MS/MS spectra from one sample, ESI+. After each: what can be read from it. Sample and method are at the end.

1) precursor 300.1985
abundant [33-100%]: [93.0698 [C7H9+], 163.1481 [C12H19+], 283.1719 [C16H27O2S+ (loss of NH3)]]
less abundant [8-33%]: [67.0545 [C5H7+], 69.0702 [C5H9+], 79.0544 [C6H7+], 81.0700 [C6H9+], 95.0854 [C7H11+], 107.0855 [C8H11+], 109.1010 [C8H13+], 121.0647 [C8H9O+], 121.1011 [C9H13+], 123.1167 [C9H15+], 125.0596 [C7H9O2+], 135.0803 [C9H11O+], 139.0752 [C8H11O2+], 153.0912 [C9H13O2+], 161.1325 [C12H17+], 187.1482 [C14H19+], 205.1584 [C14H21O+ (loss of C2H9NOS)]]
low abundance [0-8%]: [55.0547 [C4H7+], 57.0703, 83.0492 [C5H7O+], 83.0856 [C6H11+], 85.1011 [C6H13+], 91.0542 [C7H7+], 105.0698 [C8H9+], 119.0854 [C9H11+], 131.0853 [C10H11+], 135.1166 [C10H15+], 145.1013 [C11H13+], 149.0961 [C10H13O+], 164.1516, 167.1068 [C10H15O2+], 177.1635 [C13H21+], 223.1695 [C14H23O2+ (loss of C2H7NS)]]
Annotation?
Ion formula C16H30NO2S+; adduct and structure open. It comes off at 4.9 min.

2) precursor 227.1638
abundant [33-100%]: [55.0546 [C4H7+], 57.0703 [C4H9+], 67.0546 [C5H7+], 69.0702 [C5H9+], 81.0701 [C6H9+], 83.0857 [C6H11+], 93.0698 [C7H9+], 95.0854 [C7H11+], 97.1011 [C7H13+], 107.0854 [C8H11+], 109.1011 [C8H13+], 121.1011 [C9H13+], 163.1481 [C12H19+ (loss of CH2O2 + H2O)]]
less abundant [8-33%]: [71.0859 [C5H11+], 84.9597, 85.0648 [C5H9O+], 91.0539 [C7H7+], 97.0646 [C6H9O+], 111.0804 [C7H11O+], 125.0963 [C8H13O+], 131.0856 [C10H11+ (loss of C3H12O3)], 135.1165 [C10H15+ (loss of C3H8O3)], 149.1325 [C11H17+ (loss of C2H6O3)], 163.0026, 173.1324 [C13H17+ (loss of 3 H2O)], 186.0186, 194.1170]
low abundance [0-8%]: [57.0339 [C3H5O+], 71.0495 [C4H7O+], 79.0545 [C6H7+], 99.0795 [C6H11O+], 105.0691 [C8H9+], 117.9598, 119.0848 [C9H11+], 135.0600, 202.9610]
What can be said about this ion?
Ion formula C13H23O3+; adduct and structure open. It comes off at 4.9 min.

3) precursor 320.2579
abundant [33-100%]: [320.2579 [C20H34NO2+ precursor]]
less abundant [8-33%]: [302.2471 [C20H32NO+ (loss of H2O)]]
low abundance [0-8%]: [91.0541, 93.0700, 190.1223, 274.2515, 274.8503, 302.2197, 303.2498]
Which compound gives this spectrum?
Ion formula C20H34NO2+; adduct and structure open. It comes off at 4.9 min.

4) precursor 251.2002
abundant [33-100%]: [95.0855 [C7H11+], 137.0960 [C9H13O+], 233.1897 [C16H25O+ (loss of H2O)], 251.2014 [C16H27O2+ precursor]]
less abundant [8-33%]: [57.0704 [C4H9+], 67.0545 [C5H7+], 81.0700 [C6H9+], 85.0648 [C5H9O+], 93.0698 [C7H9+], 97.0647 [C6H9O+], 107.0854 [C8H11+], 109.1012 [C8H13+], 113.0960 [C7H13O+], 119.0855 [C9H11+], 121.1008 [C9H13+], 133.1010 [C10H13+], 135.1167 [C10H15+], 155.1064 [C9H15O2+ (loss of C7H12)], 173.1325 [C13H17+ (loss of C3H10O2)], 175.1484 [C13H19+ (loss of C3H8O2)], 191.1411, 215.1798 [C16H23+ (loss of 2 H2O)], 219.1493]
low abundance [0-8%]: [55.0549 [C4H7+], 71.0859 [C5H11+], 79.0544 [C6H7+], 83.0855 [C6H11+], 99.0802 [C6H11O+], 105.0699 [C8H9+], 111.0809 [C7H11O+], 149.1322 [C11H17+], 151.1114 [C10H15O+], 159.1164, 163.1112 [C11H15O+ (loss of C5H12O)], 177.1275 [C12H17O+ (loss of C4H10O)], 191.1792 [C14H23+ (loss of C2H4O2)]]
Which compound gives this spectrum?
Ion formula C16H27O2+; adduct and structure open. It comes off at 5.0 min.

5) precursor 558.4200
abundant [33-100%]: [59.0496 [C3H7O+], 117.0910 [C6H13O2+]]
less abundant [8-33%]: [104.1070, 175.1334 [C9H19O3+]]
low abundance [0-8%]: [57.0339, 82.0020, 115.0751, 133.8921, 184.0729, 312.1958, 321.0738, 387.3113, 525.8612, 551.1655]
What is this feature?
[M+NH4]+ of C27H56O10: PPG (9), CC(O)COC(C)COC(C)COC(C)COC(C)COC(C)COC(C)COC(C)COC(C)CO. Likely class: Organooxygen compounds. It comes off at 5.0 min.
Ranked candidates for C27H56O10 [M+NH4]+: 0.96 PPG (9), CC(O)COC(C)COC(C)COC(C)COC(C)COC(C)COC(C)COC(C)COC(C)CO; 0.04 something else

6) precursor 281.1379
abundant [33-100%]: [57.0703 [C4H9+], 85.0649 [C5H9O+], 171.0650 [C8H11O4+], 209.0808 [C11H13O4+ (loss of C4H8O)], 263.1272 [C15H19O4+ (loss of H2O)]]
less abundant [8-33%]: [95.0855 [C7H11+], 119.0490 [C8H7O+], 167.0339 [C8H7O4+], 191.0699 [C11H11O3+ (loss of C4H10O2)], 199.1117 [C14H15O+ (loss of CH6O4)], 245.1174 [C15H17O3+ (loss of 2 H2O)], 260.1456, 281.1379 [C15H21O5+ precursor]]
low abundance [0-8%]: [69.0702 [C5H9+], 71.0495 [C4H7O+], 71.0859, 81.0699 [C6H9+], 84.9597, 105.0699, 107.0492, 109.1010 [C8H13+], 111.0802 [C7H11O+], 133.1008, 137.0589, 145.1007, 147.1166, 153.0175 [C7H5O4+], 153.0546, 161.0596, 163.0753, 179.0708 [C10H11O3+], 189.0547, 203.0695, 207.1400, 209.1354, 216.9509]
What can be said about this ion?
Ion formula C15H21O5+; adduct and structure open. It comes off at 5.0 min.

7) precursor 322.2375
abundant [33-100%]: [244.2058 [C17H26N+ (loss of C2H6O3)], 304.2268 [C19H30NO2+ (loss of H2O)], 322.2374 [C19H32NO3+ precursor]]
less abundant [8-33%]: [272.2000 [C18H26NO+ (loss of CH6O2)]]
low abundance [0-8%]: [81.0701, 85.0512, 172.0186, 220.1950, 263.1612, 279.1959, 290.2094, 305.2287, 315.8556]
Identity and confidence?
C19H32NO3+; most likely C19H31NO3 as [M+H]+. No structure assigned. It comes off at 5.0 min.
Ranked candidates for C19H31NO3 [M+H]+: 0.33 Penicolinate D, COC(=O)c1ccc(CCCCCCCCCCC(C)O)cn1; 0.03 CCCCCCCCC1CCC(O)c2[nH]c(C)c(OC)c(=O)c21; 0.64 something else

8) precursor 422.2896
abundant [33-100%]: [404.2793 [C24H38NO4+ (loss of H2O)]]
less abundant [8-33%]: [372.2535 [C23H34NO3+ (loss of CH6O2)], 405.2819, 422.2884 [C24H40NO5+ precursor]]
low abundance [0-8%]: [340.2271]
Best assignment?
C24H40NO5+; most likely C24H39NO5 as [M+H]+. No structure assigned. Likely class: Prenol lipids. It comes off at 5.0 min.

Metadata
Source: Mus musculus
Instrument: Q Exactive
Treatment: sleep deprivation
Extract: methanol-water (4:1)
Method: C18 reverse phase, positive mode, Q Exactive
Material: serum
Strain: C57BL/6N
Data set: ONR Primary - plasma
Repository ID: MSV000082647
